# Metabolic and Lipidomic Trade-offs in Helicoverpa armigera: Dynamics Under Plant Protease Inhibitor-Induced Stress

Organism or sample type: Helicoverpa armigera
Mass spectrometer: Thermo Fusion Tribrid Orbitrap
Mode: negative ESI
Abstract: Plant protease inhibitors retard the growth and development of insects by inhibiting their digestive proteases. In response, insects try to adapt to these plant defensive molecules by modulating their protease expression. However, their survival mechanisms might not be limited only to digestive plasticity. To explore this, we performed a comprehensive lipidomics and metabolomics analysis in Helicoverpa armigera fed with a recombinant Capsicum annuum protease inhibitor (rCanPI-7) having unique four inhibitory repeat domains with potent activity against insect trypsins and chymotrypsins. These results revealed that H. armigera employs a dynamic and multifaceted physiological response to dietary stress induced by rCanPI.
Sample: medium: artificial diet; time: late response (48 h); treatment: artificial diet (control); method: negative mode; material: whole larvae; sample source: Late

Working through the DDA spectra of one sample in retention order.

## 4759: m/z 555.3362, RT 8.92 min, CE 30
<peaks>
* (555.336 100) <C30H51O7S- (precursor)>
* (339.327 36) <C22H43O2->
* (79.957 2)
</peaks>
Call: Ion C30H51O7S-, likely [M-H]- of C30H52O7S; structure open. (p = 0.95)

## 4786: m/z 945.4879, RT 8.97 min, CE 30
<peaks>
* (152.995 100)
* (591.211 91)
* (279.233 49) <C18H31O2->
* (945.491 46) <C45H80NaO15P2- (precursor)>
* (593.350 27)
* (790.646 26)
* (590.197 23)
* (111.042 23) <C4H8NaO2->
* (620.878 22)
* (293.290 21)
* (114.846 19)
</peaks>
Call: [M+Na-2H]- of C45H82O15P2: DLCL 36:4, CCCCCC=CC=CCCCCCCCCC(=O)OCC(O)COP(=O)(O)OCC(O)COP(=O)(O)OCC(O)COC(=O)CCCCCCCCC=CC=CCCCCC, or an isomer much like it. Another ion of the same compound would help confirm this. (p = 0.90)

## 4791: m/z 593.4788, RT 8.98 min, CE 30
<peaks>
* (311.223 100) <C18H31O4->
* (281.249 58) <C18H33O2->
* (211.134 12) <C12H19O3->
* (293.212 11) <C18H29O3->
* (329.233 7) <C18H33O5->
* (593.479 6) <C36H65O6- (precursor)>
* (431.353 5) <C28H47O3->
</peaks>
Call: Composition C36H65O6-; not identified further. (p = 1.00)

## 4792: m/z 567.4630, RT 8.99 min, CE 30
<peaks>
* (311.223 100) <C18H31O4->
* (255.233 66) <C16H31O2->
* (211.134 16) <C12H19O3->
* (293.212 11) <C18H29O3->
* (567.463 9) <C34H63O6- (precursor)>
* (329.234 7) <C18H33O5->
</peaks>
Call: Composition C34H63O6-; not identified further. (p = 0.99)

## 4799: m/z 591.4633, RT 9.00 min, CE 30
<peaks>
* (281.249 100) <C18H33O2->
* (309.207 90) <C18H29O4->
* (291.197 86) <C18H27O3->
* (311.223 42) <C18H31O4->
* (279.233 32) <C18H31O2->
* (171.103 29) <C9H15O3->
* (112.985 19)
* (197.118 19) <C11H17O3->
* (209.118 17) <C12H17O3->
* (591.462 15) <C36H63O6- (precursor)>
* (327.218 14) <C18H31O5->
* (227.129 12) <C12H19O4->
* (501.349 10)
* (293.212 10) <C18H29O3->
* (297.244 8) <C18H33O3->
* (388.904 7)
* (85.109 7)
* (262.126 7)
</peaks>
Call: Composition C36H63O6-; not identified further. (p = 0.99)

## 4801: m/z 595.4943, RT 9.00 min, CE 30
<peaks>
* (313.239 100) <C18H33O4->
* (281.249 48) <C18H33O2->
* (312.226 27)
* (282.253 16)
* (311.223 16) <C18H31O4->
* (283.254 8)
* (595.488 6) <C36H67O6- (precursor)>
* (297.243 6) <C18H33O3->
* (331.248 4) <C18H35O5->
</peaks>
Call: Composition C36H67O6-; not identified further. (p = 0.93)

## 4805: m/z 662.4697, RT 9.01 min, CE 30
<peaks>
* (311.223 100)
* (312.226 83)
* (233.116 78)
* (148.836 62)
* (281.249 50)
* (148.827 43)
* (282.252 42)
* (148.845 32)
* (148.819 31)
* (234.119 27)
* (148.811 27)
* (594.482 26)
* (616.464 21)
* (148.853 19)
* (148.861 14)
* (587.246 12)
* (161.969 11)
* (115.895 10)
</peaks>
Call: Not annotated.

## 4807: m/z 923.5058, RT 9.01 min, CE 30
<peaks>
* (152.996 100) <C3H6O5P->
* (433.236 24)
* (279.233 17) <C18H31O2->
* (78.959 7) <O3P->
* (171.006 7) <C3H8O6P->
</peaks>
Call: C45H82O15P2, [M-H]-: *OCC(O)COP(=O)(O)OCC(O)COP(=O)(O)OCC(O)CO* with * = 2 chains, 36:4 in total or an isomer (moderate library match). Sum composition; the individual chains are not resolved.

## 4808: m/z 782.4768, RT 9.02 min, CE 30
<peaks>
* (301.218 100) <C20H29O2->
* (257.227 40) <C19H29->
* (578.313 14)
* (140.011 12) <C2H7NO4P->
* (306.920 9)
* (238.933 8)
* (207.247 8)
* (402.345 8)
* (285.743 8)
* (77.060 7) <C3H9O2->
* (374.010 7)
* (355.280 7)
* (427.060 7)
* (170.204 7)
* (208.853 7)
* (430.434 7)
</peaks>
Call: Fragments are those of a phosphatidylethanolamine. Mass fits PE 20:5_20:5, C45H70NO8P, as [M-H]-. Chain lengths come from the fragments; sn-positions and double-bond positions are open.

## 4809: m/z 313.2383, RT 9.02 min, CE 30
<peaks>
* (313.239 100) <C18H33O4- (precursor)>
* (201.113 52) <C10H17O4->
* (183.139 40) <C11H19O2->
* (129.092 20) <C7H13O2->
* (295.228 17) <C18H31O3- loss of H2O>
* (255.233 12) <C16H31O2- loss of C2H2O2>
* (277.217 12) <C18H29O2- loss of 2 H2O>
* (171.102 10) <C9H15O3->
* (75.008 9) <C2H3O3->
* (195.139 7) <C12H19O2->
* (262.061 6)
* (99.081 6) <C6H11O->
* (216.063 6)
* (116.849 5)
* (77.020 5)
* (167.038 5)
* (80.878 5)
</peaks>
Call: Composition C18H33O4-; not identified further. May be an in-source fragment. (p = 1.00)

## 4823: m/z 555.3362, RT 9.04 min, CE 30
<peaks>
* (555.336 100) <C30H51O7S- (precursor)>
* (339.327 37) <C22H43O2->
* (79.957 2)
</peaks>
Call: Ion C30H51O7S-, likely [M-H]- of C30H52O7S; structure open. (p = 0.95)

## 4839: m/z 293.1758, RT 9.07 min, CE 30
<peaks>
* (221.155 100) <C14H21O2- loss of C3H4O2>
* (236.105 60) <C13H16O4-•>
* (220.147 45) <C14H20O2-•>
* (192.116 4)
</peaks>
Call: Formula only (level 4): ion C17H25O4-; adduct uncertain.

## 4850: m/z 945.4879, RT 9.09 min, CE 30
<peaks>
* (152.996 100)
* (591.209 56)
* (279.233 55) <C18H31O2->
* (945.488 34) <C45H80NaO15P2- (precursor)>
* (643.029 23)
* (95.065 21)
* (175.038 20)
</peaks>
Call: [M+Na-2H]- of C45H82O15P2: DLCL 36:4, CCCCCC=CC=CCCCCCCCCC(=O)OCC(O)COP(=O)(O)OCC(O)COP(=O)(O)OCC(O)COC(=O)CCCCCCCCC=CC=CCCCCC, or an isomer much like it. Another ion of the same compound would help confirm this. (p = 0.91)

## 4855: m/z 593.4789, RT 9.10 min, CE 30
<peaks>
* (311.223 100) <C18H31O4->
* (281.249 76) <C18H33O2->
* (211.134 17) <C12H19O3->
* (293.212 10) <C18H29O3->
* (593.479 10) <C36H65O6- (precursor)>
* (329.233 7) <C18H33O5->
</peaks>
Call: Composition C36H65O6-; not identified further. Likely class: Fatty Acyls. (p = 1.00)

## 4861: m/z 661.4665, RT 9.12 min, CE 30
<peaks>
* (311.223 100) <C18H31O4->
* (233.116 60) <C12H18NaO3->
* (281.249 49) <C18H33O2->
* (333.204 21) <C18H30NaO4->
* (615.460 12) <C36H64NaO6- loss of CH2O2>
* (593.478 12)
* (211.133 8) <C12H19O3->
* (293.212 6) <C18H29O3->
* (219.100 5) <C11H16NaO3->
* (355.321 4) <C22H43O3->
* (329.234 4) <C18H33O5->
</peaks>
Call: Composition C37H66NaO8-; not identified further. Likely class: Fatty Acyls. Another ion of the same compound would help confirm this. (p = 0.96)

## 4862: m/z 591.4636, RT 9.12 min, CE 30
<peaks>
* (281.249 100) <C18H33O2->
* (309.207 81) <C18H29O4->
* (291.196 66) <C18H27O3->
* (311.223 44) <C18H31O4->
* (171.103 32) <C9H15O3->
* (227.129 27) <C12H19O4->
* (279.232 20) <C18H31O2->
* (339.327 18) <C22H43O2->
* (591.460 16) <C36H63O6- (precursor)>
* (112.985 14)
* (327.218 13) <C18H31O5->
* (297.243 9) <C18H33O3->
* (209.118 9) <C12H17O3->
* (379.660 8)
* (197.118 7) <C11H17O3->
* (536.701 7)
* (129.852 7)
* (203.207 7)
</peaks>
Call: Composition C36H63O6-; not identified further. Likely class: Fatty Acyls. (p = 0.99)

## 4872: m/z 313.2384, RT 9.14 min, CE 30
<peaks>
* (313.239 100) <C18H33O4- (precursor)>
* (201.113 52) <C10H17O4->
* (183.139 37) <C11H19O2->
* (129.092 23) <C7H13O2->
* (277.217 20) <C18H29O2- loss of 2 H2O>
* (295.227 19) <C18H31O3- loss of H2O>
* (75.008 16) <C2H3O3->
* (255.232 13) <C16H31O2- loss of C2H2O2>
* (171.102 7) <C9H15O3->
* (125.097 6) <C8H13O->
* (195.140 6) <C12H19O2->
* (221.060 6)
* (280.065 5)
* (90.039 5)
* (99.085 5)
</peaks>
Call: Composition C18H33O4-; not identified further. May be an in-source fragment. (p = 1.00)

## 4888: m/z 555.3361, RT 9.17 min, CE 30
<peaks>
* (555.336 100) <C30H51O7S- (precursor)>
* (339.327 40) <C22H43O2->
* (79.957 2)
* (475.379 2) <C30H51O4- loss of SO3>
</peaks>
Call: Ion C30H51O7S-, likely [M-H]- of C30H52O7S; structure open. (p = 0.95)

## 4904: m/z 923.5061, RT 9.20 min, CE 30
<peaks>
* (152.996 100) <C3H6O5P->
* (433.235 21)
* (279.233 16) <C18H31O2->
* (171.006 10) <C3H8O6P->
* (78.959 8) <O3P->
* (102.957 4)
</peaks>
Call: [M-H]- of C45H82O15P2: DLCL 36:4, CCCCCC=CC=CCCCCCCCCC(=O)OCC(O)COP(=O)(O)OCC(O)COP(=O)(O)OCC(O)COC(=O)CCCCCCCCC=CC=CCCCCC, or an isomer much like it. Likely class: Glycerophospholipids. (p = 0.97).
Possible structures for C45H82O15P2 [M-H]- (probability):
- DLCL 36:4, CCCCCC=CC=CCCCCCCCCC(=O)OCC(O)COP(=O)(O)OCC(O)COP(=O)(O)OCC(O)COC(=O)CCCCCCCCC=CC=CCCCCC, p=0.41
- other, p=0.59

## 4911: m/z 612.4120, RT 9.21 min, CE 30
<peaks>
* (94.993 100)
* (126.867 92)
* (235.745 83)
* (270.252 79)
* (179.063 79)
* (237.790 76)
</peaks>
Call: No annotation.

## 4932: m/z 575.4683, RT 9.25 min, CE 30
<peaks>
* (279.233 100) <C18H31O2->
* (295.228 72) <C18H31O3->
* (297.243 28) <C18H33O3->
* (277.217 14) <C18H29O2->
* (575.468 12) <C36H63O5- (precursor)>
* (293.212 6) <C18H29O3->
* (313.239 6) <C18H33O4->
* (93.973 5)
* (499.246 5)
* (256.787 5)
* (195.138 5) <C12H19O2->
* (446.958 5)
</peaks>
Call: Composition C36H63O5-; not identified further. Likely class: Fatty Acyls. (p = 1.00)

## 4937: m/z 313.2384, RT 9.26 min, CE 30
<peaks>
* (313.239 100) <C18H33O4- (precursor)>
* (201.113 53) <C10H17O4->
* (183.139 46) <C11H19O2->
* (277.217 16) <C18H29O2- loss of 2 H2O>
* (255.233 16) <C16H31O2- loss of C2H2O2>
* (129.092 15) <C7H13O2->
* (295.228 13) <C18H31O3- loss of H2O>
* (75.008 12) <C2H3O3->
* (271.144 6)
* (209.192 6) <C14H25O->
* (127.112 6) <C8H15O->
* (268.111 5)
* (135.144 5)
* (86.880 5)
</peaks>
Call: Composition C18H33O4-; not identified further. May be an in-source fragment. (p = 1.00)

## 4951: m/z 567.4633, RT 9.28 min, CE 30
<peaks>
* (311.223 100) <C18H31O4->
* (255.233 46) <C16H31O2->
* (293.212 10) <C18H29O3->
* (171.102 10) <C9H15O3->
* (211.134 7) <C12H19O3->
* (329.233 6) <C18H33O5->
</peaks>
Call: Composition C34H63O6-; not identified further. (p = 0.99)

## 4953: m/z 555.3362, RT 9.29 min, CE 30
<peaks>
* (555.336 100) <C30H51O7S- (precursor)>
* (339.327 38) <C22H43O2->
* (475.378 2) <C30H51O4- loss of SO3>
* (350.843 2)
</peaks>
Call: Ion C30H51O7S-, likely [M-H]- of C30H52O7S; structure open. (p = 0.95)

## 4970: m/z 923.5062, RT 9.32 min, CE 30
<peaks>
* (152.996 100) <C3H6O5P->
* (433.236 16)
* (279.233 12) <C18H31O2->
* (78.959 8) <O3P->
* (102.957 5)
* (171.006 5) <C3H8O6P->
</peaks>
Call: [M-H]- of C45H82O15P2: DLCL 36:4, CCCCCC=CC=CCCCCCCCCC(=O)OCC(O)COP(=O)(O)OCC(O)COP(=O)(O)OCC(O)COC(=O)CCCCCCCCC=CC=CCCCCC, or an isomer much like it. (p = 0.99).
Possible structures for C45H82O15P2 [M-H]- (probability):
- DLCL 36:4, CCCCCC=CC=CCCCCCCCCC(=O)OCC(O)COP(=O)(O)OCC(O)COP(=O)(O)OCC(O)COC(=O)CCCCCCCCC=CC=CCCCCC, p=0.42
- other, p=0.58

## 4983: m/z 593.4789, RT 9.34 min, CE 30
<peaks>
* (311.223 100) <C18H31O4->
* (281.249 50) <C18H33O2->
* (171.103 10) <C9H15O3->
* (293.212 10) <C18H29O3->
* (211.134 7) <C12H19O3->
* (329.233 7) <C18H33O5->
</peaks>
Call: Composition C36H65O6-; not identified further. (p = 1.00)

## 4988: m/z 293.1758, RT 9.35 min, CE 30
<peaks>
* (221.155 100) <C14H21O2- loss of C3H4O2>
* (236.105 62) <C13H16O4-•>
* (220.147 42) <C14H20O2-•>
* (192.115 5)
</peaks>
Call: Formula only (level 4): ion C17H25O4-; adduct uncertain.

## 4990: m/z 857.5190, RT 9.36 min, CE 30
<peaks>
* (279.233 100) <C18H31O2->
* (857.519 59) <C45H78O13P- (precursor)>
* (241.012 49) <C6H10O8P->
* (415.228 30)
* (577.280 21) <C27H46O11P->
* (223.001 17) <C6H8O7P->
* (152.996 12) <C3H6O5P->
* (78.959 8) <O3P->
* (569.742 8)
* (781.271 7)
* (277.217 7) <C18H29O2->
* (586.588 6)
* (792.670 6)
* (626.091 6)
* (377.765 6)
* (323.122 6)
* (275.215 5)
* (134.932 5)
</peaks>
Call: Head-group and chain ions give phosphatidylinositol: PI 18:2_18:2, C45H79O13P, [M-H]-. Chain lengths come from the fragments; sn-positions and double-bond positions are open.

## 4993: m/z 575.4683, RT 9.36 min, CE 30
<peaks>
* (279.233 100) <C18H31O2->
* (295.228 76) <C18H31O3->
* (281.249 34) <C18H33O2->
* (293.212 17) <C18H29O3->
* (277.217 13) <C18H29O2->
* (313.238 12) <C18H33O4->
* (297.243 9) <C18H33O3->
* (575.467 9) <C36H63O5- (precursor)>
* (195.139 7) <C12H19O2->
</peaks>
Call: Composition C36H63O5-; not identified further. (p = 1.00)
